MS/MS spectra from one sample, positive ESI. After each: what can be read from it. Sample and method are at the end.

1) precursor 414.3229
strong (>30%): 414.3220 [precursor]
medium (5-30%): 85.0271 357.2832 412.3100
weak (<5%): 83.0833 123.1151 133.0991 145.1059 147.1198 151.1143 337.2356 [C20H33O4+ loss of C3H11NO] 358.2880 397.3145 412.2182
Result: Lipid: CAR 16:1;O (C23H43NO5, [M+H]+). The places of the oxygens and of any double bond are not determined. It comes off at 353 s.

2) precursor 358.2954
strong (>30%): 217.1437 [C11H21O4+] 277.2159 [C18H29O2+ loss of C2H11NO2] 323.2588 [C20H35O3+ loss of H2O + NH3]
medium (5-30%): 93.0669 97.1016 [C7H13+] 99.0799 [C6H11O+] 125.0937 135.0801 [C9H11O+] 185.1180 [C10H17O3+] 199.1321 [C11H19O3+] 218.1497 259.2047 [C18H27O+ loss of C2H13NO3] 305.2453 324.2634
Result: The ion is C20H40NO4+. It comes off at 477 s.

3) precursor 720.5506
strong (>30%): 184.0740 [C5H15NO4P+] 685.4365
medium (5-30%): 101.0708 185.0743 495.2622 551.3289 577.5192 [C37H69O4+] 578.5197 607.3871 663.4537 664.4565 716.5392 717.4951 718.5326
Result: Lipid PC 31:0 (C39H78NO8P, [M+H]+); chains and positions are not fixed. It comes off at 714 s.

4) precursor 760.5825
strong (>30%): 184.0741 [C5H15NO4P+]
medium (5-30%): 101.0702 185.0772 757.5552 760.5804 [precursor]
weak (<5%): 140.1088 146.9853 201.1519 339.2884 756.5049 758.5511 758.5881
Result: C42H83NO8P+; most likely C42H82NO8P as [M+H]+. No structure assigned. Class: Glycerophospholipids. It comes off at 809 s.

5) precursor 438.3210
strong (>30%): 438.3217 [precursor]
medium (5-30%): 85.0274 [C4H5O2+] 99.0783
weak (<5%): 95.0817 144.1015 [C7H14NO2+] 145.0986 147.1229 171.1149 179.1476 276.1832 277.2142 321.2408 [C20H33O3+] 350.2228 352.2329
Result: CAR 18:3;O, C25H43NO5, [M+H]+; acylcarnitine by its class-specific fragments. It comes off at 378 s.

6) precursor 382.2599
strong (>30%): 382.2596 [precursor]
medium (5-30%): 85.0272 123.0798 [C8H11O+] 157.0511 221.1534 [C14H21O2+]
weak (<5%): 93.0683 113.0561 125.0589 [C7H9O2+] 137.0985 144.1016 [C7H14NO2+] 151.0743 [C9H11O2+] 203.1434 [C14H19O+] 232.1158 380.2451
Result: acylcarnitine; CAR 14:3;O; C21H35NO5; [M+H]+. It comes off at 319 s.

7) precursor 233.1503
strong (>30%): 132.1013 [C6H14NO2+] 233.1496 [precursor]
medium (5-30%): 86.0950 187.1494 192.9850 215.1393 [C10H19N2O3+ loss of H2O]
weak (<5%): 138.0913 [C8H12NO+ loss of C2H9NO3] 150.0537 168.0924 173.0355 190.9735 204.1334 207.0215 212.9155
Result: C10H21N2O4+; most likely C10H20N2O4 as [M+H]+. No structure assigned. Class: Carboxylic acids and derivatives. It comes off at 78 s.
Ranked candidates for C10H20N2O4 [M+H]+: Threonylleucine, CC(C)CC(NC(=O)C(N)C(C)O)C(=O)O, p=14% | 2-[(3-amino-2-hydroxybutanoyl)amino]-4-methylpentanoic acid, CC(C)CC(NC(=O)C(O)C(C)N)C(=O)O, p=12% | not listed, p=74%

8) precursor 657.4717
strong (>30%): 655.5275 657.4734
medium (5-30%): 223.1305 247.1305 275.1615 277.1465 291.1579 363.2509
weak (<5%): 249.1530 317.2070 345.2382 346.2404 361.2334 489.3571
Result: Not annotated. It comes off at 730 s.

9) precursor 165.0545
strong (>30%): 123.0445 [C7H7O2+ loss of C2H2O] 147.0436 [C9H7O2+ loss of H2O] 165.0540 [precursor]
medium (5-30%): 86.0934 101.0612 102.9703 110.0164 119.0497 [C8H7O+ loss of CH2O2] 124.0476 143.9985 144.1042 148.9734 149.0515 162.0030
Result: The ion is C9H9O3+. It comes off at 33 s.

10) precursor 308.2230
strong (>30%): 308.2238 [precursor]
medium (5-30%): 290.2119 [C18H28NO2+ loss of H2O]
weak (<5%): 122.0585 123.0764 136.0753 [C8H10NO+] 162.0226 179.0483 179.1322 206.1518 245.1404 262.2167 [C17H28NO+ loss of CH2O2] 273.1834 [C18H25O2+ loss of H2O + NH3] 275.2015 291.2047
Result: C18H30NO3+; most likely C18H29NO3 as [M+H]+. No structure assigned. It comes off at 255 s.
Ranked candidates for C18H29NO3 [M+H]+: O=C(O)CC1(CN2CC3(CCCCC3)CC2=O)CCCCC1, p=43% | not listed, p=57%

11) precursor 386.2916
strong (>30%): 386.2919 [precursor]
medium (5-30%): 85.0270 133.0992 353.2474 371.2587 384.2721
weak (<5%): 144.1023 [C7H14NO2+] 147.1199 157.0460 171.1147 189.1655 199.1526 251.1703 355.2686
Result: Fragments are those of a acylcarnitine. Mass fits CAR 14:1;O, C21H39NO5, as [M+H]+. It comes off at 318 s.

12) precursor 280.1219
strong (>30%): 120.0104 [C3H6NO2S+] 244.1015 [C11H18NO3S+ loss of 2 H2O] 262.1110 [C11H20NO4S+ loss of H2O] 280.1215 [precursor]
medium (5-30%): 95.0855 [C7H11+] 121.0117 127.0562 141.0904 [C8H13O2+] 146.0579 163.0063 [C5H7O4S+] 170.0965 216.1073 245.0935 263.0961 [C11H19O5S+ loss of NH3]
Result: C11H22NO5S+; most likely C11H21NO5S as [M+H]+. No structure assigned. Class: Carboxylic acids and derivatives. It comes off at 143 s.
Ranked candidates for C11H21NO5S [M+H]+: CCCCCC(O)C(SCC(N)C(=O)O)C(=O)O (in silico), p=12% | not listed, p=88%

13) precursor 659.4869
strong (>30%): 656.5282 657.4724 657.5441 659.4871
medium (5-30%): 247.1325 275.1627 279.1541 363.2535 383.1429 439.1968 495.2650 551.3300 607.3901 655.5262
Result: No annotation. It comes off at 721 s.

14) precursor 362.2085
strong (>30%): 116.0697 [C5H10NO2+] 120.0801 [C8H10N+] 247.1445 [C14H19N2O2+] 263.1403 [C14H19N2O3+ loss of C5H9NO] 362.2086 [precursor]
medium (5-30%): 86.0956 [C5H12N+] 201.1238 [C9H17N2O3+] 221.1297 [C12H17N2O2+] 229.1191 [C10H17N2O4+] 230.1203 244.1097 248.1471 249.1252 [C13H17N2O3+] 360.1951
Result: C19H28N3O4+; most likely C19H27N3O4 as [M+H]+. No structure assigned. Class: Carboxylic acids and derivatives. It comes off at 159 s.

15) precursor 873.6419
strong (>30%): 383.2943 [C26H39O2+] 401.3060 [C26H41O3+] 437.1945 [C26H29O6+] 438.1979
medium (5-30%): 159.1181 161.1307 173.1327 [C13H17+] 337.2524 [C24H33O+] 355.2623 [C24H35O2+] 384.2997 402.3094 419.3168 [C26H43O4+] 420.3215 873.6478 [precursor]
Result: The ion is C52H89O10+. Class: Steroids and steroid derivatives. It comes off at 394 s.
Ranked candidates for C26H44O5 [2M+H]+: CCOC(=O)CCC(C)C1CCC2C3C(O)C(O)C4CC(O)CCC4(C)C3CCC12C, p=30% | not listed, p=70%

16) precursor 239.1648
strong (>30%): 221.1549 [C14H21O2+ loss of H2O] 239.1636 [precursor]
medium (5-30%): 87.0401 95.0839 113.0607 [C6H9O2+] 115.0351 119.0872 123.0784 135.0813 [C9H11O+] 137.0946 139.1124 [C9H15O+] 157.1042 193.1708 203.1439 [C14H19O+ loss of 2 H2O]
Result: The ion is C14H23O3+. Possibly formed in the source. It comes off at 207 s.

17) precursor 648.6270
strong (>30%): 264.2693 [C18H34N+] 630.6185 [C42H80NO2+ loss of H2O]
medium (5-30%): 252.2747 265.2781 282.2921 631.6273 632.6296 645.4995 646.5296
weak (<5%): 277.2156 [C18H29O2+] 283.2809 612.6066 645.4474 648.6330 [precursor]
Result: C42H82NO3+; most likely C42H81NO3 as [M+H]+. No structure assigned. Class: Sphingolipids. It comes off at 690 s.

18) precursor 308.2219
strong (>30%): 164.1070 [C10H14NO+] 192.1379 [C12H18NO+] 290.2133 [C18H28NO2+ loss of H2O] 308.2234 [precursor]
medium (5-30%): 81.0679 97.0988 135.0793 [C9H11O+] 147.1158 [C11H15+] 165.1119 178.1238 [C11H16NO+] 193.1362 262.2162 [C17H28NO+ loss of CH2O2] 291.2029 293.2065
Result: C18H30NO3+; most likely C18H29NO3 as [M+H]+. No structure assigned. It comes off at 437 s.
Ranked candidates for C18H29NO3 [M+H]+: O=C(O)CC1(CN2CC3(CCCCC3)CC2=O)CCCCC1, p=15% | 1-hydroxy-12-(5-hydroxy-6-methylpyridin-2-yl)dodecan-6-one, Cc1nc(CCCCCCC(=O)CCCCCO)ccc1O, p=3% | not listed, p=82%

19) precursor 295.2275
strong (>30%): 277.2171 [C18H29O2+ loss of H2O]
medium (5-30%): 99.0789 151.1122 [C10H15O+] 161.1315 [C12H17+] 179.1426 [C12H19O+] 241.1947 [C18H25+ loss of 3 H2O] 259.2056 [C18H27O+ loss of 2 H2O] 278.2204 295.2270 [precursor]
weak (<5%): 81.0678 105.0685 107.0840 125.0952 163.1112 [C11H15O+]
Result: Tentative: FA 18:3;O (C18H30O3, [M+H]+). Belongs to fatty acid. It comes off at 476 s.

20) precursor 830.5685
strong (>30%): 184.0732 647.5054 771.4954 [C43H73NaO8P+ loss of C3H9N] 830.5676 [precursor]
medium (5-30%): 86.0960 [C5H12N+] 146.9807 [C2H5NaO4P+] 625.5140 645.4729 648.5137 649.5128 772.5032 [C43H74NaO8P+•] 773.5103 [C43H75NaO8P+ loss of C3H7N] 774.5676 828.5604
Result: The ion is C46H82NNaO8P+. Class: Glycerophospholipids. It comes off at 634 s.

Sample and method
Source: Mus musculus
Acquired on: maXis
Treatment: high-fat diet
Material: feces
Health: obese no IgA
Genotype: Iga knockout
Antibiotics: none
Extract: ethanol-water (9:1)
Method: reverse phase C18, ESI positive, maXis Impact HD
Strain: C57Bl/6
Time: 11 months
Dataset: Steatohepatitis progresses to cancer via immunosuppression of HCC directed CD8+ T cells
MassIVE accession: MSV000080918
